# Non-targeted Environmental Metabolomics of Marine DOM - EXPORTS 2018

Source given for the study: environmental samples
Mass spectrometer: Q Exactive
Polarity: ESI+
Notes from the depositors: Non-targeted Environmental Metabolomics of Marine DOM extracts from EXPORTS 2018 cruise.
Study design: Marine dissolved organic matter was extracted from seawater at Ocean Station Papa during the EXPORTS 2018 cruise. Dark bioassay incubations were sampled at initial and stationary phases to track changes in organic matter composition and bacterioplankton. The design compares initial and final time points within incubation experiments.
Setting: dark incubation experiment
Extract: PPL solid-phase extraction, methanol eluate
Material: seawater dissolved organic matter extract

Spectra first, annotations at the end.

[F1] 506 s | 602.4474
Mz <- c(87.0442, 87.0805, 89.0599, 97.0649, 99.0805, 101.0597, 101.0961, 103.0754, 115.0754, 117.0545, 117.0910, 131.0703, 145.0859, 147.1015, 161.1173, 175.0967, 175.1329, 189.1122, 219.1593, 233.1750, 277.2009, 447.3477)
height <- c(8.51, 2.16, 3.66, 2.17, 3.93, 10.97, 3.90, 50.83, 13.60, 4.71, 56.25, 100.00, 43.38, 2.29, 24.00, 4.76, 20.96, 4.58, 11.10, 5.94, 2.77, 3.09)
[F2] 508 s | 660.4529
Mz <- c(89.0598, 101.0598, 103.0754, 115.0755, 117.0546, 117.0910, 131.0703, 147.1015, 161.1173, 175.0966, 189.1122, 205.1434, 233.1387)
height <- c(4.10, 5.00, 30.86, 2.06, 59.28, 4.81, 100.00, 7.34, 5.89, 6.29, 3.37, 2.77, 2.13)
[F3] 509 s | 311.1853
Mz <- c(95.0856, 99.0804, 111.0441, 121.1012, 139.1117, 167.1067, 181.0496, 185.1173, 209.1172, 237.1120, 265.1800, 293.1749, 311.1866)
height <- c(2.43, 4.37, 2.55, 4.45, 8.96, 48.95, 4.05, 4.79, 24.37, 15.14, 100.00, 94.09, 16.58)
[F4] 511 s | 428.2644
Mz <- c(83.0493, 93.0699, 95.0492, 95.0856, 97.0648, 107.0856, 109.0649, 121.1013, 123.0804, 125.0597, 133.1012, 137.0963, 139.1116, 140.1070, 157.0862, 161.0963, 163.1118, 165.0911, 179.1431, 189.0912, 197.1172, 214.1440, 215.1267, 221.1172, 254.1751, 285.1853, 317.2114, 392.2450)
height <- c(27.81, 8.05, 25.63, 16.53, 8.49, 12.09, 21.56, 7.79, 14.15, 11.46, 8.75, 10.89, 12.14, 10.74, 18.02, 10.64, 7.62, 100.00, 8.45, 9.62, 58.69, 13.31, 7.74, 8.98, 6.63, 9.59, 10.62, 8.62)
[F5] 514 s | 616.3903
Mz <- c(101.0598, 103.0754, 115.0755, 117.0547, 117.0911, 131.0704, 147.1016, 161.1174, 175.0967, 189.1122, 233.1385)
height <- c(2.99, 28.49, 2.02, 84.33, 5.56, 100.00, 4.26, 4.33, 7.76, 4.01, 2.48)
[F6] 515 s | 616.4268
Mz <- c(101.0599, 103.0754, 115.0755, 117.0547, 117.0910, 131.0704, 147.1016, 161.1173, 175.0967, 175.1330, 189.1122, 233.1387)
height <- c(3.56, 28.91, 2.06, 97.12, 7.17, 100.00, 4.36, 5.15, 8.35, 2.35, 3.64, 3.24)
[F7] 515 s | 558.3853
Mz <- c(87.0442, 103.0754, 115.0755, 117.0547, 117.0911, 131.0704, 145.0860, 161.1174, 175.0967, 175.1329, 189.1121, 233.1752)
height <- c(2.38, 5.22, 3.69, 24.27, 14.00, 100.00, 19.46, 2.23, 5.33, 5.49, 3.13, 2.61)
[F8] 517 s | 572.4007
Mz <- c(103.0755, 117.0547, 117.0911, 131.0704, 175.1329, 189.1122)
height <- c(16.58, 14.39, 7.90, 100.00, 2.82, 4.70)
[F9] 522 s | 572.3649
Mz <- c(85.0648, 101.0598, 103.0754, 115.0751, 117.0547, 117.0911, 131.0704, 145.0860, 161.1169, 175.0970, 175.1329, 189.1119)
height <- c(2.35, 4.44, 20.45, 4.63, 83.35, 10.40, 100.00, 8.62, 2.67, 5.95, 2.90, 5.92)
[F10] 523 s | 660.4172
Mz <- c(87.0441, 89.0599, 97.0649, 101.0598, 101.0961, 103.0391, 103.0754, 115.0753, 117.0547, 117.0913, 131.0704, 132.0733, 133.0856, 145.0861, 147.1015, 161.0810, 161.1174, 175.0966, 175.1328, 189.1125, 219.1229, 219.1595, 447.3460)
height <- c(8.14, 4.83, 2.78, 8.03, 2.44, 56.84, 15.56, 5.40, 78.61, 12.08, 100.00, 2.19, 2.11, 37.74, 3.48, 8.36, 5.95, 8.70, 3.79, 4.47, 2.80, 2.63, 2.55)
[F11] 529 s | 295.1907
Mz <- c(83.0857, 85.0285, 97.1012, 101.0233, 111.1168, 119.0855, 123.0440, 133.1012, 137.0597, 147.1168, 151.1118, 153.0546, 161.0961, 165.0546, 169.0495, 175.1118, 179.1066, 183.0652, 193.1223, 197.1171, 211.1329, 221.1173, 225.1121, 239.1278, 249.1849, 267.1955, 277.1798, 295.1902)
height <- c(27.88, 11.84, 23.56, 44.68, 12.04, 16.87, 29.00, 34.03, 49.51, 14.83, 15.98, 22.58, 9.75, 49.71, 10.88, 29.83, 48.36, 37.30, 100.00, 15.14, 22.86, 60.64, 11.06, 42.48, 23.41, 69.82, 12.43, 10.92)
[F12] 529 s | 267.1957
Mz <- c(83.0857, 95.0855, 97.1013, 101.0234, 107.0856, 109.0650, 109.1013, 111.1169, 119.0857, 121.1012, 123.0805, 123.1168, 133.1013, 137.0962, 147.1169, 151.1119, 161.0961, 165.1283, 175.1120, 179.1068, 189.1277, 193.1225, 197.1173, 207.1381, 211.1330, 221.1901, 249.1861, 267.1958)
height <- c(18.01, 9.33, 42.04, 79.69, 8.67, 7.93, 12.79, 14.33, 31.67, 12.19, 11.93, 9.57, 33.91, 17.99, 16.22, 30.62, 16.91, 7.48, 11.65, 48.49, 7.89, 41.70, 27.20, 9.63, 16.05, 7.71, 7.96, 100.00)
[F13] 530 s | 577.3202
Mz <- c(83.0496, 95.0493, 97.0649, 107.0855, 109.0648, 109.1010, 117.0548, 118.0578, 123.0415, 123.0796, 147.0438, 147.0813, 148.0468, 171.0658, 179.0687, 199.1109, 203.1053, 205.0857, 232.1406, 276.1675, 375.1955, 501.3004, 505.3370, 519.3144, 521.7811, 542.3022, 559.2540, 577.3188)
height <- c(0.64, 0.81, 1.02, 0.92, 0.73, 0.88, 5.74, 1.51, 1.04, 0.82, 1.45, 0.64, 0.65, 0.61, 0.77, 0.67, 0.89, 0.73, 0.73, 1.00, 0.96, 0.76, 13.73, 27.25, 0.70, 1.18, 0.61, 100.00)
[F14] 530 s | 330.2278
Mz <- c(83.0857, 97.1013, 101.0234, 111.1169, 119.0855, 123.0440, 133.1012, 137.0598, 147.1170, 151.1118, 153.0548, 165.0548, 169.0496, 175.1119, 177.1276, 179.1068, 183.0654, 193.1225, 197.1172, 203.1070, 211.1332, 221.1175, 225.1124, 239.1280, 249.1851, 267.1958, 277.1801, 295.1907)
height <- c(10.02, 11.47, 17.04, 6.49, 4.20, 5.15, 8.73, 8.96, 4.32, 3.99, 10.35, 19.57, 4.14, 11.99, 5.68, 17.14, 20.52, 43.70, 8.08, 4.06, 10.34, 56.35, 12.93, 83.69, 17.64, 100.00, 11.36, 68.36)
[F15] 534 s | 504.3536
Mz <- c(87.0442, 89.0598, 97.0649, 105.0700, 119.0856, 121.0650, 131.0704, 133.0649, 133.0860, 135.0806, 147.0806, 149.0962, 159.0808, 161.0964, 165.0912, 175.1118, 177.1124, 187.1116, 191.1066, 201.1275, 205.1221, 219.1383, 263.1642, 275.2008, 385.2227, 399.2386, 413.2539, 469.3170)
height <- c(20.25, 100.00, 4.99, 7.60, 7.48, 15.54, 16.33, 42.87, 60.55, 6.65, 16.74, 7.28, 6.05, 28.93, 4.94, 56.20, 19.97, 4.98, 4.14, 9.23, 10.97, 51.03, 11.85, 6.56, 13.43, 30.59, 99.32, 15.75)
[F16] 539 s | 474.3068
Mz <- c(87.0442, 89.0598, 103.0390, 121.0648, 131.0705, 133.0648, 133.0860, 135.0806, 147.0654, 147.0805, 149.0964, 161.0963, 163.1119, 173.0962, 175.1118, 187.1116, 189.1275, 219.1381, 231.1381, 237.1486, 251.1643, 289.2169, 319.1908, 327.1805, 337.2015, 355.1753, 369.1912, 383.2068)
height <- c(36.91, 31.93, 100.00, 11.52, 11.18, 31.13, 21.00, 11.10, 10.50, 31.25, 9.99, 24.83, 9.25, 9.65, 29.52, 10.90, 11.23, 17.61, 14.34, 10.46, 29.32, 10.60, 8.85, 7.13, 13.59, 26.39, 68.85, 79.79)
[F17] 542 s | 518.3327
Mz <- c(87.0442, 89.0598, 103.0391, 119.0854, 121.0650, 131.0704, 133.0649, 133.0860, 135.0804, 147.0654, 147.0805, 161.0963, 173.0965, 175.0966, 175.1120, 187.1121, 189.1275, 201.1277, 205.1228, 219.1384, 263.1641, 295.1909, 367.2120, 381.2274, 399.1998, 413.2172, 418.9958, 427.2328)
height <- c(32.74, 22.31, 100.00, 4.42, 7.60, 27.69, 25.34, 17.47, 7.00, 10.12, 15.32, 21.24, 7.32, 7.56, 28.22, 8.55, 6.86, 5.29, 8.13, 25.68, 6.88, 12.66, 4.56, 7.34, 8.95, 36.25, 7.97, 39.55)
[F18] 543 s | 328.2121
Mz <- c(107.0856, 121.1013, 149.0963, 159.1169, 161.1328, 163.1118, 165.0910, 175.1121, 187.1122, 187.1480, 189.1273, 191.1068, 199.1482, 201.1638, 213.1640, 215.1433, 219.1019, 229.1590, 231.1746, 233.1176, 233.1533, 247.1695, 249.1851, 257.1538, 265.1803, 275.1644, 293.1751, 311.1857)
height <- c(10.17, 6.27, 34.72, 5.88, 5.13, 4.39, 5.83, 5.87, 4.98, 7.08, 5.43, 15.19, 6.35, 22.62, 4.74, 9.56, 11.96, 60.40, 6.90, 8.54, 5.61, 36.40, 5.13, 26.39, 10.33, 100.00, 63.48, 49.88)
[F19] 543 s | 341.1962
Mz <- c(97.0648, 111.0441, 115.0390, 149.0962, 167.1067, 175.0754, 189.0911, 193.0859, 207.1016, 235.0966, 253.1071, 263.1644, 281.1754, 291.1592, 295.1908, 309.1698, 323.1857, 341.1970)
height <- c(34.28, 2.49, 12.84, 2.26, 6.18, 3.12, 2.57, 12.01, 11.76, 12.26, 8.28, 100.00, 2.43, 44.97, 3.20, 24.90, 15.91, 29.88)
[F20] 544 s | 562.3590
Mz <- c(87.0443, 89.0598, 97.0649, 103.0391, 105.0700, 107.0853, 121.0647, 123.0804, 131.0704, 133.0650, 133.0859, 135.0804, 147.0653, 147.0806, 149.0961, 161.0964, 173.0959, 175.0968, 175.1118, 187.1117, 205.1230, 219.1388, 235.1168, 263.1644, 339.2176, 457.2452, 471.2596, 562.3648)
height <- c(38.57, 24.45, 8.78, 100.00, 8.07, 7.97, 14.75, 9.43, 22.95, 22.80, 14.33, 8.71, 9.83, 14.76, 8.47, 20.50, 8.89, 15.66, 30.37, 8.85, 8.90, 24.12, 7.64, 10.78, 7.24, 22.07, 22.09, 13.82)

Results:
F1 (602.4474): C29H64NO11+; most likely C29H60O11 as [M+NH4]+. No structure assigned.
Fragment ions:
- m/z 87.0442 C4H7O2+
- m/z 101.0597 C5H9O2+
- m/z 103.0754 C5H11O2+
- m/z 115.0754 C6H11O2+
- m/z 117.0545 C5H9O3+
- m/z 117.0910 C6H13O2+
- m/z 131.0703 C6H11O3+
- m/z 145.0859 C7H13O3+
- m/z 161.1173 C8H17O3+
- m/z 175.0967 C8H15O4+
- m/z 175.1329 C9H19O3+
- m/z 189.1122 C9H17O4+
- m/z 219.1593 C11H23O4+
- m/z 233.1750 C12H25O4+
F2 (660.4529): C31H66NO13+; most likely C31H62O13 as [M+NH4]+. No structure assigned.
Fragment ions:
- m/z 89.0598 C4H9O2+
- m/z 101.0598 C5H9O2+
- m/z 103.0754 C5H11O2+
- m/z 117.0546 C5H9O3+
- m/z 117.0910 C6H13O2+
- m/z 131.0703 C6H11O3+
- m/z 147.1015 C7H15O3+
- m/z 161.1173 C8H17O3+
- m/z 175.0966 C8H15O4+
F3 (311.1853): Composition C17H27O5+; not identified further.
Fragment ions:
- m/z 99.0804 C6H11O+
- m/z 121.1012 C9H13+ (loss of C8H14O5)
- m/z 139.1117 C9H15O+ (loss of C8H12O4)
- m/z 167.1067 C10H15O2+ (loss of C7H12O3)
- m/z 181.0496 C9H9O4+ (loss of C8H18O)
- m/z 185.1173 C10H17O3+ (loss of C7H10O2)
- m/z 209.1172 C12H17O3+ (loss of C5H10O2)
- m/z 237.1120 C13H17O4+ (loss of C4H10O)
- m/z 265.1800 C16H25O3+ (loss of CH2O2)
- m/z 293.1749 C17H25O4+ (loss of H2O)
- m/z 311.1866 C17H27O5+ precursor
F4 (428.2644): Composition C22H38NO7+; not identified further.
Fragment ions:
- m/z 83.0493 C5H7O+
- m/z 93.0699 C7H9+
- m/z 95.0492 C6H7O+
- m/z 95.0856 C7H11+
- m/z 97.0648 C6H9O+
- m/z 107.0856 C8H11+
- m/z 109.0649 C7H9O+
- m/z 121.1013 C9H13+
- m/z 123.0804 C8H11O+
- m/z 125.0597 C7H9O2+
- m/z 133.1012 C10H13+
- m/z 137.0963 C9H13O+
- m/z 139.1116 C9H15O+
- m/z 140.1070 C8H14NO+
- m/z 157.0862 C8H13O3+
- m/z 161.0963 C11H13O+
- m/z 163.1118 C11H15O+
- m/z 165.0911 C10H13O2+
- m/z 179.1431 C12H19O+
- m/z 189.0912 C12H13O2+
- m/z 197.1172 C11H17O3+
- m/z 214.1440 C11H20NO3+
- m/z 221.1172 C13H17O3+
- m/z 254.1751 C14H24NO3+ (loss of C8H14O4)
- m/z 285.1853 C19H25O2+ (loss of C3H13NO5)
- m/z 317.2114 C20H29O3+ (loss of C2H9NO4)
F5 (616.3903): C28H58NO13+; most likely C28H54O13 as [M+NH4]+. No structure assigned.
Fragment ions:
- m/z 103.0754 C5H11O2+
- m/z 117.0547 C5H9O3+
- m/z 117.0911 C6H13O2+
- m/z 131.0704 C6H11O3+
- m/z 147.1016 C7H15O3+
- m/z 161.1174 C8H17O3+
- m/z 175.0967 C8H15O4+
- m/z 189.1122 C9H17O4+
F6 (616.4268): C29H62NO12+; most likely C29H58O12 as [M+NH4]+. No structure assigned.
Fragment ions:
- m/z 103.0754 C5H11O2+
- m/z 117.0547 C5H9O3+
- m/z 117.0910 C6H13O2+
- m/z 131.0704 C6H11O3+
- m/z 147.1016 C7H15O3+
- m/z 161.1173 C8H17O3+
- m/z 175.0967 C8H15O4+
F7 (558.3853): C26H56NO11+; most likely C26H52O11 as [M+NH4]+. No structure assigned.
Fragment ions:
- m/z 103.0754 C5H11O2+
- m/z 117.0547 C5H9O3+
- m/z 117.0911 C6H13O2+
- m/z 131.0704 C6H11O3+
- m/z 145.0860 C7H13O3+
- m/z 175.0967 C8H15O4+
- m/z 175.1329 C9H19O3+
F8 (572.4007): C27H58NO11+; most likely C27H54O11 as [M+NH4]+. No structure assigned. Likely class: Organooxygen compounds.
Structure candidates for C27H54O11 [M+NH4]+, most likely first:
- CC(O)COC(C)COC(C)COC(C)COC(C)COC(C)COC(C)COC(C)COC(C)C(=O)O (in silico) 21%
- CC(O)COC(C)COC(C)COC(C)C(=O)OC(C)COC(C)COC(C)COC(C)COC(C)CO 6%
- CC(O)COC(C)COC(C)COC(C)COC(C)COC(C)COC(C)COC(C)COCCC(=O)O 4%
- other 69%
Fragment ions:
- m/z 103.0755 C5H11O2+
- m/z 117.0547 C5H9O3+
- m/z 117.0911 C6H13O2+
- m/z 131.0704 C6H11O3+
- m/z 189.1122 C9H17O4+
F9 (572.3649): C26H54NO12+; most likely C26H50O12 as [M+NH4]+. No structure assigned.
Structure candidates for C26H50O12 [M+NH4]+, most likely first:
- C=CCOCCOCCOCCOCCOCCOCCOCCOCCOCCOCCC(=O)OCC 11%
- CCOC(=O)CCOCCOCCOCCOCCOCCOCCOCCOCCC(=O)OC(C)(C)C 5%
- other 84%
Fragment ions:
- m/z 101.0598 C5H9O2+
- m/z 103.0754 C5H11O2+
- m/z 115.0751 C6H11O2+
- m/z 117.0547 C5H9O3+
- m/z 117.0911 C6H13O2+
- m/z 131.0704 C6H11O3+
- m/z 145.0860 C7H13O3+
- m/z 175.0970 C8H15O4+
- m/z 189.1119 C9H17O4+
F10 (660.4172): C30H62NO14+; most likely C30H58O14 as [M+NH4]+. No structure assigned.
Fragment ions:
- m/z 87.0441 C4H7O2+
- m/z 89.0599 C4H9O2+
- m/z 101.0598 C5H9O2+
- m/z 103.0391 C4H7O3+
- m/z 103.0754 C5H11O2+
- m/z 115.0753 C6H11O2+
- m/z 117.0547 C5H9O3+
- m/z 117.0913 C6H13O2+
- m/z 131.0704 C6H11O3+
- m/z 145.0861 C7H13O3+
- m/z 161.0810 C7H13O4+
- m/z 161.1174 C8H17O3+
- m/z 175.0966 C8H15O4+
- m/z 189.1125 C9H17O4+
F11 (295.1907): Composition C17H27O4+; not identified further. May be an in-source fragment of F14.
Fragment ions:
- m/z 83.0857 C6H11+
- m/z 85.0285 C4H5O2+
- m/z 97.1012 C7H13+ (loss of C10H14O4)
- m/z 101.0233 C4H5O3+ (loss of C13H22O)
- m/z 111.1168 C8H15+ (loss of C9H12O4)
- m/z 119.0855 C9H11+ (loss of C8H16O4)
- m/z 123.0440 C7H7O2+ (loss of C10H20O2)
- m/z 133.1012 C10H13+ (loss of C7H14O4)
- m/z 137.0597 C8H9O2+ (loss of C9H18O2)
- m/z 147.1168 C11H15+ (loss of C6H12O4)
- m/z 151.1118 C10H15O+ (loss of C7H12O3)
- m/z 153.0546 C8H9O3+ (loss of C9H18O)
- m/z 161.0961 C11H13O+ (loss of C6H14O3)
- m/z 165.0546 C9H9O3+ (loss of C8H18O)
- m/z 169.0495 C8H9O4+ (loss of C9H18)
- m/z 175.1118 C12H15O+ (loss of C5H12O3)
- m/z 179.1066 C11H15O2+ (loss of C6H12O2)
- m/z 183.0652 C9H11O4+ (loss of C8H16)
- m/z 193.1223 C12H17O2+ (loss of C5H10O2)
- m/z 197.1171 C11H17O3+ (loss of C6H10O)
- m/z 211.1329 C12H19O3+ (loss of C5H8O)
- m/z 221.1173 C13H17O3+ (loss of C4H10O)
- m/z 225.1121 C12H17O4+ (loss of C5H10)
- m/z 239.1278 C13H19O4+ (loss of C4H8)
- m/z 249.1849 C16H25O2+ (loss of CH2O2)
- m/z 267.1955 C16H27O3+ (loss of CO)
- m/z 277.1798 C17H25O3+ (loss of H2O)
- m/z 295.1902 C17H27O4+ precursor
F12 (267.1957): Composition C16H27O3+; not identified further. Co-elutes with F11, which gives this ion as a fragment: possibly formed in the source.
Fragment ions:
- m/z 83.0857 C6H11+ (loss of C10H16O3)
- m/z 95.0855 C7H11+ (loss of C9H16O3)
- m/z 97.1013 C7H13+ (loss of C9H14O3)
- m/z 101.0234 C4H5O3+ (loss of C12H22)
- m/z 107.0856 C8H11+ (loss of C8H16O3)
- m/z 109.0650 C7H9O+ (loss of C9H18O2)
- m/z 109.1013 C8H13+ (loss of C8H14O3)
- m/z 111.1169 C8H15+ (loss of C8H12O3)
- m/z 119.0857 C9H11+ (loss of C7H16O3)
- m/z 121.1012 C9H13+ (loss of C7H14O3)
- m/z 123.0805 C8H11O+ (loss of C8H16O2)
- m/z 123.1168 C9H15+ (loss of C7H12O3)
- m/z 133.1013 C10H13+ (loss of C6H14O3)
- m/z 137.0962 C9H13O+ (loss of C7H14O2)
- m/z 147.1169 C11H15+ (loss of C5H12O3)
- m/z 151.1119 C10H15O+ (loss of C6H12O2)
- m/z 165.1283 C11H17O+ (loss of C5H10O2)
- m/z 179.1068 C11H15O2+ (loss of C5H12O)
- m/z 189.1277 C13H17O+ (loss of C3H10O2)
- m/z 193.1225 C12H17O2+ (loss of C4H10O)
- m/z 197.1173 C11H17O3+ (loss of C5H10)
- m/z 207.1381 C13H19O2+ (loss of C3H8O)
- m/z 211.1330 C12H19O3+ (loss of C4H8)
- m/z 221.1901 C15H25O+ (loss of CH2O2)
- m/z 267.1958 C16H27O3+ precursor
F13 (577.3202): C26H50NaO12+; most likely C26H50O12 as [M+Na]+. No structure assigned. This ion alone may not settle the call.
Fragment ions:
- m/z 117.0548 C5H9O3+
- m/z 147.0438 C9H7O2+
- m/z 519.3144 C24H48NaO10+ (loss of C2H2O2)
- m/z 577.3188 C26H50NaO12+ precursor
F14 (330.2278): C17H32NO5+; most likely C17H28O5 as [M+NH4]+. No structure assigned.
Fragment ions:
- m/z 83.0857 C6H11+
- m/z 97.1013 C7H13+
- m/z 101.0234 C4H5O3+
- m/z 111.1169 C8H15+
- m/z 119.0855 C9H11+
- m/z 123.0440 C7H7O2+
- m/z 133.1012 C10H13+ (loss of C7H19NO5)
- m/z 137.0598 C8H9O2+ (loss of C9H23NO3)
- m/z 147.1170 C11H15+ (loss of C6H17NO5)
- m/z 153.0548 C8H9O3+ (loss of C9H23NO2)
- m/z 165.0548 C9H9O3+ (loss of C8H23NO2)
- m/z 169.0496 C8H9O4+ (loss of C9H23NO)
- m/z 175.1119 C12H15O+ (loss of C5H17NO4)
- m/z 177.1276 C12H17O+ (loss of C5H15NO4)
- m/z 179.1068 C11H15O2+ (loss of C6H17NO3)
- m/z 197.1172 C11H17O3+ (loss of C6H15NO2)
- m/z 211.1332 C12H19O3+ (loss of C5H13NO2)
- m/z 249.1851 C16H25O2+ (loss of CH7NO3)
- m/z 267.1958 C16H27O3+ (loss of CH5NO2)
- m/z 277.1801 C17H25O3+ (loss of 2 H2O + NH3)
- m/z 295.1907 C17H27O4+ (loss of H2O + NH3)
F15 (504.3536): C26H50NO8+; most likely C26H46O8 as [M+NH4]+. No structure assigned.
Fragment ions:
- m/z 87.0442 C4H7O2+
- m/z 89.0598 C4H9O2+
- m/z 97.0649 C6H9O+
- m/z 105.0700 C8H9+
- m/z 119.0856 C9H11+
- m/z 121.0650 C8H9O+
- m/z 131.0704 C6H11O3+
- m/z 133.0649 C9H9O+
- m/z 133.0860 C6H13O3+
- m/z 135.0806 C9H11O+
- m/z 147.0806 C10H11O+
- m/z 149.0962 C10H13O+
- m/z 159.0808 C11H11O+
- m/z 161.0964 C11H13O+
- m/z 165.0912 C10H13O2+
- m/z 175.1118 C12H15O+
- m/z 177.1124 C8H17O4+
- m/z 187.1116 C13H15O+
- m/z 191.1066 C12H15O2+
- m/z 201.1275 C14H17O+
- m/z 205.1221 C13H17O2+
- m/z 219.1383 C14H19O2+
- m/z 263.1642 C16H23O3+
- m/z 275.2008 C18H27O2+
- m/z 469.3170 C26H45O7+ (loss of H2O + NH3)
F16 (474.3068): C24H44NO8+; most likely C24H40O8 as [M+NH4]+. No structure assigned.
Fragment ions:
- m/z 87.0442 C4H7O2+
- m/z 89.0598 C4H9O2+
- m/z 103.0390 C4H7O3+
- m/z 121.0648 C8H9O+
- m/z 131.0705 C6H11O3+
- m/z 133.0648 C9H9O+
- m/z 133.0860 C6H13O3+
- m/z 135.0806 C9H11O+
- m/z 147.0654 C6H11O4+
- m/z 147.0805 C10H11O+
- m/z 149.0964 C10H13O+
- m/z 161.0963 C11H13O+
- m/z 163.1119 C11H15O+
- m/z 173.0962 C12H13O+
- m/z 175.1118 C12H15O+
- m/z 187.1116 C13H15O+
- m/z 189.1275 C13H17O+
- m/z 219.1381 C14H19O2+
- m/z 231.1381 C15H19O2+
- m/z 237.1486 C14H21O3+
- m/z 251.1643 C15H23O3+
- m/z 327.1805 C17H27O6+ (loss of C7H17NO2)
F17 (518.3327): C26H48NO9+; most likely C26H44O9 as [M+NH4]+. No structure assigned.
Fragment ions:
- m/z 87.0442 C4H7O2+
- m/z 89.0598 C4H9O2+
- m/z 103.0391 C4H7O3+
- m/z 119.0854 C9H11+
- m/z 121.0650 C8H9O+
- m/z 131.0704 C6H11O3+
- m/z 133.0649 C9H9O+
- m/z 133.0860 C6H13O3+
- m/z 135.0804 C9H11O+
- m/z 147.0654 C6H11O4+
- m/z 147.0805 C10H11O+
- m/z 161.0963 C11H13O+
- m/z 173.0965 C12H13O+
- m/z 175.0966 C8H15O4+
- m/z 175.1120 C12H15O+
- m/z 187.1121 C13H15O+
- m/z 189.1275 C13H17O+
- m/z 201.1277 C14H17O+
- m/z 205.1228 C13H17O2+
- m/z 219.1384 C14H19O2+
- m/z 263.1641 C16H23O3+
- m/z 295.1909 C17H27O4+
F18 (328.2121): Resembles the [M+NH4]+ spectrum of Isolactarorufin (CC1(C)CC2C(C1)C(C)(O)C13CC1(COC3=O)C2O, m/z 284.1856); the precursor differs by +C2H4O. 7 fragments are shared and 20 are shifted. That gives C17H26O5 ([M+NH4]+). The scaffold is a hypothesis.
Fragment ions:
- m/z 107.0856 C8H11+
- m/z 121.1013 C9H13+
- m/z 149.0963 C10H13O+ (loss of C7H17NO4)
- m/z 159.1169 C12H15+ (loss of C5H15NO5)
- m/z 161.1328 C12H17+ (loss of C5H13NO5)
- m/z 163.1118 C11H15O+ (loss of C6H15NO4)
- m/z 165.0910 C10H13O2+ (loss of C7H17NO3)
- m/z 175.1121 C12H15O+ (loss of C5H15NO4)
- m/z 215.1433 C15H19O+ (loss of C2H11NO4)
- m/z 229.1590 C16H21O+ (loss of CH9NO4)
- m/z 233.1533 C15H21O2+ (loss of C2H9NO3)
- m/z 247.1695 C16H23O2+ (loss of CH7NO3)
- m/z 257.1538 C17H21O2+ (loss of H9NO3)
- m/z 265.1803 C16H25O3+ (loss of CH5NO2)
- m/z 275.1644 C17H23O3+ (loss of 2 H2O + NH3)
- m/z 293.1751 C17H25O4+ (loss of H2O + NH3)
- m/z 311.1857 C17H27O5+ (loss of NH3)
F19 (341.1962): Composition C18H29O6+; not identified further.
Fragment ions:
- m/z 97.0648 C6H9O+
- m/z 115.0390 C5H7O3+
- m/z 167.1067 C10H15O2+ (loss of C8H14O4)
- m/z 193.0859 C11H13O3+ (loss of C7H16O3)
- m/z 207.1016 C12H15O3+ (loss of C6H14O3)
- m/z 253.1071 C13H17O5+ (loss of C5H12O)
- m/z 263.1644 C16H23O3+ (loss of C2H6O3)
- m/z 291.1592 C17H23O4+ (loss of CH6O2)
- m/z 309.1698 C17H25O5+ (loss of CH4O)
- m/z 323.1857 C18H27O5+ (loss of H2O)
- m/z 341.1970 C18H29O6+ precursor
F20 (562.3590): C28H52NO10+; most likely C28H48O10 as [M+NH4]+. No structure assigned. Likely class: Benzene and substituted derivatives.
Fragment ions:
- m/z 87.0443 C4H7O2+
- m/z 89.0598 C4H9O2+
- m/z 97.0649 C6H9O+
- m/z 103.0391 C4H7O3+
- m/z 105.0700 C8H9+
- m/z 107.0853 C8H11+
- m/z 121.0647 C8H9O+
- m/z 123.0804 C8H11O+
- m/z 131.0704 C6H11O3+
- m/z 133.0650 C9H9O+
- m/z 133.0859 C6H13O3+
- m/z 135.0804 C9H11O+
- m/z 147.0653 C6H11O4+
- m/z 147.0806 C10H11O+
- m/z 149.0961 C10H13O+
- m/z 161.0964 C11H13O+
- m/z 173.0959 C12H13O+
- m/z 175.0968 C8H15O4+
- m/z 175.1118 C12H15O+
- m/z 187.1117 C13H15O+
- m/z 205.1230 C13H17O2+
- m/z 219.1388 C14H19O2+
- m/z 235.1168 C10H19O6+
- m/z 263.1644 C16H23O3+
- m/z 339.2176 C19H31O5+
- m/z 562.3648 C28H52NO10+ precursor
